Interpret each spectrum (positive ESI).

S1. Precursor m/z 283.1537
135.0806 (54, C9H11O+), 149.0963 (51, C10H13O+), 163.0755 (69, C10H11O2+), 177.0912 (83, C11H13O2+), 191.0705 (53), 191.1067 (59, C12H15O2+), 205.0863 (100, C12H13O3+), 205.1225 (63, C13H17O2+), 219.1379 (68, C14H19O2+), 223.0966 (75, C12H15O4+), 247.1333 (69, C15H19O3+), 251.0905 (51), 265.1079 (59), 265.1442 (76, C15H21O4+)
Best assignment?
C15H23O5+; most likely C15H22O5 as [M+H]+. No structure assigned. Eluted at 3.7 min.

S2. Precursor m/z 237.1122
107.0860 (38, C8H11+), 131.0858 (45, C10H11+), 135.0807 (47, C9H11O+), 145.1013 (39, C11H13+), 149.0963 (67, C10H13O+), 159.0807 (40, C11H11O+), 163.0755 (59, C10H11O2+), 163.1118 (39, C11H15O+), 177.0550 (98, C10H9O3+), 177.0912 (97, C11H13O2+), 191.1069 (84, C12H15O2+), 219.1014 (66, C13H15O3+), 219.1375 (64), 237.1117 (100, C13H17O4+ precursor)
Annotation?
The ion is C13H17O4+. Eluted at 3.7 min.

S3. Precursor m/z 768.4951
81.0706 (6, C6H9+), 85.0660 (2), 87.0448 (15, C4H7O2+), 89.0604 (100, C4H9O2+), 99.0811 (12, C6H11O+), 113.0971 (5, C7H13O+), 131.0714 (5, C6H11O3+), 133.0862 (73, C6H13O3+), 143.1070 (7, C8H15O2+), 175.0970 (2), 177.1126 (12, C8H17O4+), 187.1339 (4, C10H19O3+), 231.1607 (4, C12H23O4+), 283.1776 (3)
Which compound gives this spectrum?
C34H74NO17+; most likely C34H70O17 as [M+NH4]+. No structure assigned. Likely class: Organooxygen compounds. Eluted at 3.7 min.
Chance of each structure for C34H70O17 [M+NH4]+: CCC(CO)(COCCOCCOCCOCCOCCOCCOCCO)COCCOCCOCCOCCOCCOCCOCCO (in silico), p=0.07 | CCC(COCCOCCOCCOCCO)(COCCOCCOCCOCCOCCO)COCCOCCOCCOCCOCCO (in silico), p=0.04 | something else, p=0.89

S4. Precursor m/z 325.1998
107.0859 (90, C8H11+), 119.0860 (68, C9H11+), 145.1013 (65, C11H13+), 149.0965 (100, C10H13O+), 159.1171 (86, C12H15+), 161.0963 (69, C11H13O+), 187.1120 (81), 205.1224 (74, C13H17O2+), 217.1586 (74, C15H21O+), 219.1017 (73), 233.1167 (75), 247.0968 (75), 289.1441 (71), 307.1546 (75)
What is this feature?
The ion is C18H29O5+. Eluted at 3.7 min.

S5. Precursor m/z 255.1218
107.0860 (32, C8H11+), 125.0600 (38, C7H9O2+), 135.0806 (40, C9H11O+), 149.0964 (52, C10H13O+), 163.0756 (32, C10H11O2+), 177.0913 (100, C11H13O2+), 191.1069 (41, C12H15O2+), 195.0685 (33), 195.1019 (51, C11H15O3+), 205.0861 (28, C12H13O3+), 209.1171 (32, C12H17O3+), 223.0963 (33, C12H15O4+), 237.1124 (41, C13H17O4+), 237.1485 (28)
Identity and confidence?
The ion is C13H19O5+. Eluted at 3.7 min.

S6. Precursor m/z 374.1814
219.1019 (40), 233.1163 (44), 247.0958 (39, C14H15O4+), 247.1337 (38, C15H19O3+), 261.1118 (57, C15H17O4+), 279.0875 (39, C14H15O6+), 279.1237 (64, C15H19O5+), 289.1080 (43, C16H17O5+), 293.1389 (60, C16H21O5+), 307.1186 (71, C16H19O6+), 321.1334 (65, C17H21O6+), 321.1705 (48), 325.1291 (47, C16H21O7+), 339.1448 (100, C17H23O7+)
What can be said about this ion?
C17H28NO8+; most likely C17H24O8 as [M+NH4]+. No structure assigned. Eluted at 3.8 min.

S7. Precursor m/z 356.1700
233.1168 (27, C14H17O3+), 243.1023 (24, C15H15O3+), 261.0768 (25, C14H13O5+), 261.1118 (37, C15H17O4+), 275.1292 (45, C16H19O4+), 275.1649 (26), 279.1241 (26, C15H19O5+), 293.1396 (42, C16H21O5+), 303.1242 (46, C17H19O5+), 303.1606 (46), 307.1193 (26, C16H19O6+), 321.1348 (100, C17H21O6+), 321.1713 (58), 339.1454 (55, C17H23O7+)
Identity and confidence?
C17H26NO7+; most likely C17H22O7 as [M+NH4]+. No structure assigned. Eluted at 3.8 min.

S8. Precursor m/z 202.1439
79.0549 (8, C6H7+), 81.0706 (3), 83.0862 (12, C6H11+), 93.0705 (5, C7H9+), 97.1017 (37, C7H13+), 107.0860 (35, C8H11+), 124.1124 (10, C8H14N+), 125.0964 (53, C8H13O+), 135.0806 (28, C9H11O+), 142.1228 (16, C8H16NO+), 152.1071 (15, C9H14NO+), 153.0911 (22, C9H13O2+), 170.1176 (100, C9H16NO2+), 171.1016 (3)
What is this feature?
C10H20NO3+; most likely C10H19NO3 as [M+H]+. No structure assigned. Likely class: Fatty Acyls. Eluted at 3.8 min.
Chance of each structure for C10H19NO3 [M+H]+: methyl 9-amino-9-oxononanoate, COC(=O)CCCCCCCC(N)=O, p=0.42 | 10-amino-10-oxodecanoic acid, NC(=O)CCCCCCCCC(=O)O, p=0.03 | 8-amino-3,6-dimethyl-8-oxooctanoic acid, CC(CCC(C)CC(=O)O)CC(N)=O, p=0.03 | something else, p=0.52

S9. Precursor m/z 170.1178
79.0550 (48, C6H7+), 81.0706 (15, C6H9+), 83.0862 (59, C6H11+), 93.0705 (21, C7H9+), 97.1018 (100, C7H13+), 100.1126 (16, C6H14N+), 107.0860 (90, C8H11+), 124.1124 (48, C8H14N+), 125.0964 (90, C8H13O+), 135.0807 (40, C9H11O+), 142.1229 (28, C8H16NO+), 152.1068 (14, C9H14NO+), 153.0912 (17, C9H13O2+), 170.1177 (51, C9H16NO2+ precursor)
Which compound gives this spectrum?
The ion is C9H16NO2+. Possibly formed in the source. Co-elutes with S8, which gives this ion as a fragment: possibly formed in the source. Eluted at 3.8 min.

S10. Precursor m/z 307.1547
145.1015 (27, C11H13+), 159.1171 (26, C12H15+), 173.0965 (28, C12H13O+), 187.1120 (32, C13H15O+), 205.1224 (26, C13H17O2+), 229.1214 (31), 243.1387 (27, C16H19O2+), 247.0958 (31, C14H15O4+), 257.0926 (27), 261.1485 (25, C16H21O3+), 275.1024 (31), 289.1105 (29), 289.1453 (47, C17H21O4+), 307.1548 (100, C17H23O5+ precursor)
Annotation?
The ion is C17H23O5+. Eluted at 3.8 min.
Chance of each structure for C17H22O5 [M+H]+: Tenulin, CC1CC2OC(=O)C3(C)C2C(OC3(C)O)C2(C)C(=O)C=CC12, p=0.11 | something else, p=0.89

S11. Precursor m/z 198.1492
79.0550 (16, C6H7+), 81.0706 (18, C6H9+), 93.0705 (34, C7H9+), 95.0861 (18, C7H11+), 97.0654 (26, C6H9O+), 100.0763 (14, C5H10NO+), 107.0861 (39, C8H11+), 111.1172 (13, C8H15+), 135.1171 (100, C10H15+), 152.1436 (85, C10H18N+), 153.1276 (42, C10H17O+), 170.1542 (20, C10H20NO+), 180.1384 (22, C11H18NO+), 198.1491 (91, C11H20NO2+ precursor)
Which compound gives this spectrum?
The ion is C11H20NO2+. Eluted at 3.8 min.

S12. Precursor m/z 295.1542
161.0961 (48, C11H13O+), 175.0757 (57, C11H11O2+), 175.1119 (63, C12H15O+), 189.0912 (55, C12H13O2+), 189.1275 (51, C13H17O+), 203.1068 (45, C13H15O2+), 217.0865 (55, C13H13O3+), 217.1222 (86, C14H17O2+), 231.1381 (73, C15H19O2+), 235.0957 (47), 235.1323 (50, C14H19O3+), 259.1336 (66, C16H19O3+), 277.1442 (84, C16H21O4+), 295.1544 (100, C16H23O5+ precursor)
Identity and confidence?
The ion is C16H23O5+. Eluted at 3.8 min.

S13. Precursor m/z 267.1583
119.0859 (41, C9H11+), 121.1016 (48, C9H13+), 133.1014 (45, C10H13+), 161.0962 (79, C11H13O+), 165.0912 (37, C10H13O2+), 189.0913 (40, C12H13O2+), 189.1275 (46, C13H17O+), 203.1433 (100, C14H19O+), 207.1016 (37, C12H15O3+), 207.1380 (37, C13H19O2+), 221.1536 (45, C14H21O2+), 231.1381 (65, C15H19O2+), 249.1492 (91, C15H21O3+), 267.1597 (48, C15H23O4+ precursor)
Which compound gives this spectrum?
Level 3: related to the [M+H]+ ion of Damsin, C=C1C(=O)OC2C1CCC(C)C1CCC(=O)C12C, with +H2O (+18.0106 Da). That gives C15H23O4+. The scaffold is a hypothesis. Eluted at 3.8 min.

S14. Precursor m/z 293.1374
145.1015 (34, C11H13+), 173.0963 (44, C12H13O+), 187.1117 (49, C13H15O+), 201.0914 (33, C13H13O2+), 215.1070 (37, C14H15O2+), 229.0864 (37, C14H13O3+), 229.1223 (45, C15H17O2+), 233.0449 (32), 233.0803 (45, C13H13O4+), 233.1170 (55, C14H17O3+), 247.1332 (39, C15H19O3+), 275.0924 (36), 275.1286 (63, C16H19O4+), 293.1387 (100, C16H21O5+ precursor)
Annotation?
The ion is C16H21O5+. Eluted at 3.8 min.

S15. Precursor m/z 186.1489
79.0550 (5, C6H7+), 81.0706 (8, C6H9+), 91.0549 (30, C7H7+), 93.0705 (30, C7H9+), 95.0861 (90, C7H11+), 100.0762 (6), 109.1017 (87, C8H13+), 112.1125 (6, C7H14N+), 119.0859 (56, C9H11+), 134.0967 (19), 136.1123 (10, C9H14N+), 137.0963 (99, C9H13O+), 154.1228 (36, C9H16NO+), 186.1491 (100, C10H20NO2+ precursor)
Best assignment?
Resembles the [M+H]+ spectrum of gabapentin (NCC1(CC(=O)O)CCCCC1, m/z 172.1332); the precursor differs by +CH2. So [M+H]+ of C10H19NO2. The formula is firmer than the structure. Eluted at 3.9 min.

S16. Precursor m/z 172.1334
81.0706 (6, C6H9+), 83.0862 (5, C6H11+), 85.0654 (2), 91.0548 (4, C7H7+), 93.0705 (3), 95.0861 (7, C7H11+), 109.1016 (100, C8H13+), 111.0809 (4), 119.0859 (8, C9H11+), 130.9665 (2), 137.0963 (6, C9H13O+), 155.1068 (17, C9H15O2+)
Best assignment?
C9H18NO2+; most likely C9H14O2 as [M+NH4]+. No structure assigned. Eluted at 3.9 min.

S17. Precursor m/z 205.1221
105.0703 (8, C8H9+), 117.0702 (7, C9H9+), 131.0858 (11, C10H11+), 145.0650 (9, C10H9O+), 145.1013 (33, C11H13+), 155.0856 (7, C12H11+), 158.0730 (12, C11H10O+•), 159.0808 (10, C11H11O+), 159.1171 (13, C12H15+), 163.1118 (7, C11H15O+), 173.0963 (46, C12H13O+), 175.1119 (8, C12H15O+), 177.0911 (8, C11H13O2+), 205.1224 (100, C13H17O2+ precursor)
Annotation?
The ion is C13H17O2+. Eluted at 3.9 min.

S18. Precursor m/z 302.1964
139.0756 (28, C8H11O2+), 165.0912 (35, C10H13O2+), 175.1483 (17, C13H19+), 195.1382 (29, C12H19O2+), 203.1431 (40, C14H19O+), 207.1018 (22, C12H15O3+), 211.0967 (17), 221.1538 (73, C14H21O2+), 231.1381 (24, C15H19O2+), 241.1435 (22, C13H21O4+), 249.1488 (63, C15H21O3+), 267.1237 (33), 267.1597 (100, C15H23O4+), 285.1700 (20, C15H25O5+)
Identity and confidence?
C15H28NO5+; most likely C15H24O5 as [M+NH4]+. No structure assigned. Eluted at 3.9 min.

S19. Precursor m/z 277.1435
157.1013 (24, C12H13+), 189.0909 (28, C12H13O2+), 203.1057 (24), 217.0502 (36), 217.0849 (39), 217.1218 (52, C14H17O2+), 231.1017 (37, C14H15O3+), 231.1380 (41, C15H19O2+), 245.0446 (25), 245.1169 (36, C15H17O3+), 259.0605 (30), 259.0971 (31), 259.1338 (52, C16H19O3+), 277.1443 (100, C16H21O4+ precursor)
What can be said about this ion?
The ion is C16H21O4+. Eluted at 3.9 min.

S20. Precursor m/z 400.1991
245.1178 (52), 287.1288 (49, C17H19O4+), 301.1441 (56, C18H21O4+), 305.1021 (47, C16H17O6+), 305.1386 (55, C17H21O5+), 319.1542 (78, C18H23O5+), 319.1912 (57), 329.1757 (58), 333.1339 (53, C18H21O6+), 347.1489 (85, C19H23O6+), 347.1866 (90), 365.1221 (49), 365.1602 (100, C19H25O7+), 365.1971 (90)
What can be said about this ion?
C19H30NO8+; most likely C19H26O8 as [M+NH4]+. No structure assigned. Eluted at 3.9 min.

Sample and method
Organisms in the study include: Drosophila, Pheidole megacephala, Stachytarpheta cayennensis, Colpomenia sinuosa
MS platform: Q Exactive
Material: seawater dissolved organic matter
Extract: methanol (100%)
Method: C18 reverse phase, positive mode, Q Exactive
Latitude and longitude as deposited: 21.64 N, 158.06 W
Title: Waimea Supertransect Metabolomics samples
